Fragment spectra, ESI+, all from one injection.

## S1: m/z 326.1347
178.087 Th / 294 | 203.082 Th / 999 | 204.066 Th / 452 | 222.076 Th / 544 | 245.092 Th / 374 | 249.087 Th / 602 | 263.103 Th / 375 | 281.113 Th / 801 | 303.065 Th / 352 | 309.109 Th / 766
The ion is C14H20N3O6+. Estimated probability 0.99. Elutes at 6.7 min. Collision energy 30.
Assigned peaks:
- 178.087 C10H12NO2+
- 203.082 C11H11N2O2+
- 204.066 C11H10NO3+
- 222.076 C11H12NO4+
- 245.092 C13H13N2O3+
- 249.087 C12H13N2O4+
- 263.103 C13H15N2O4+
- 281.113 C13H17N2O5+
- 309.109 C14H17N2O6+

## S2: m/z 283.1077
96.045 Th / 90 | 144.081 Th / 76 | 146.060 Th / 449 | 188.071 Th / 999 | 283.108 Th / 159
The ion is C16H15N2O3+. Estimated probability 0.94. Elutes at 6.7 min. Collision energy 30.
Assigned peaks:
- 96.045 C5H6NO+
- 144.081 C10H10N+
- 146.060 C9H8NO+
- 188.071 C11H10NO2+
- 283.108 precursor

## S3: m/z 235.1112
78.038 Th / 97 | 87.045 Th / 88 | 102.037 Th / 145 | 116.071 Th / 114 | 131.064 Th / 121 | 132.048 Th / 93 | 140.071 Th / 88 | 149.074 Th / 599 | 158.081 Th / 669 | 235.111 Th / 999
Ion C9H19N2O3S+, likely [M+H]+ of C9H18N2O3S; structure open. Estimated probability 0.95. Elutes at 6.7 min. Collision energy 30.
Assigned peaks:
- 78.038 C2H8NS+
- 87.045 C4H7O2+
- 102.037 C4H8NS+
- 116.071 C5H10NO2+
- 131.064 C5H11N2S+
- 132.048 C5H10NOS+
- 140.071 C7H10NO2+
- 149.074 C5H13N2OS+
- 158.081 C7H12NO3+
- 235.111 precursor
Chance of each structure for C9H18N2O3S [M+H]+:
- CC(O)CC(=O)NCCC(=O)NCCS (in silico), p=0.13
- not listed, p=0.87

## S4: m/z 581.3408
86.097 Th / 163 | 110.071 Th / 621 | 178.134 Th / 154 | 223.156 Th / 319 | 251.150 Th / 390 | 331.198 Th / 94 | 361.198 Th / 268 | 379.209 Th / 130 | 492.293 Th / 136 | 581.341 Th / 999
Ion C26H45N8O7+, likely [M+H]+ of C26H44N8O7; structure open. Estimated probability 0.93. Elutes at 6.7 min. Collision energy 30.
Assigned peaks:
- 86.097 C5H12N+
- 110.071 C5H8N3+
- 178.134 C10H16N3+
- 223.156 C11H19N4O+
- 251.150 C12H19N4O2+
- 331.198 C14H27N4O5+
- 379.209 C17H27N6O4+
- 492.293 C23H38N7O5+
- 581.341 precursor
Chance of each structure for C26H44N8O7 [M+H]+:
- CC(C)CC(NC(=O)C(N)Cc1cnc[nH]1)C(=O)NC(CCC(N)=O)C(=O)NC(CC(C)C)C(=O)NC(C)C(=O)O (in silico), p=0.08
- CC(C)CC(N)C(=O)NC(Cc1cnc[nH]1)C(=O)NC(CCC(N)=O)C(=O)NC(CC(C)C)C(=O)NC(C)C(=O)O (in silico), p=0.04
- not listed, p=0.88

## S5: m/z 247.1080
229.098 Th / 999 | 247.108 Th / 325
The ion is C13H15N2O3+. Estimated probability 0.99. Elutes at 6.7 min. Collision energy 30.
Assigned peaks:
- 229.098 C13H13N2O2+
- 247.108 precursor

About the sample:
MS platform: Thermo Q Exactive Orbitrap
Preparation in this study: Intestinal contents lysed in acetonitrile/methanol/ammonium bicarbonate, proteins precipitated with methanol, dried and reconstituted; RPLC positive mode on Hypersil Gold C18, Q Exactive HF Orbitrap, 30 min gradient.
Run type: pooled QC
Run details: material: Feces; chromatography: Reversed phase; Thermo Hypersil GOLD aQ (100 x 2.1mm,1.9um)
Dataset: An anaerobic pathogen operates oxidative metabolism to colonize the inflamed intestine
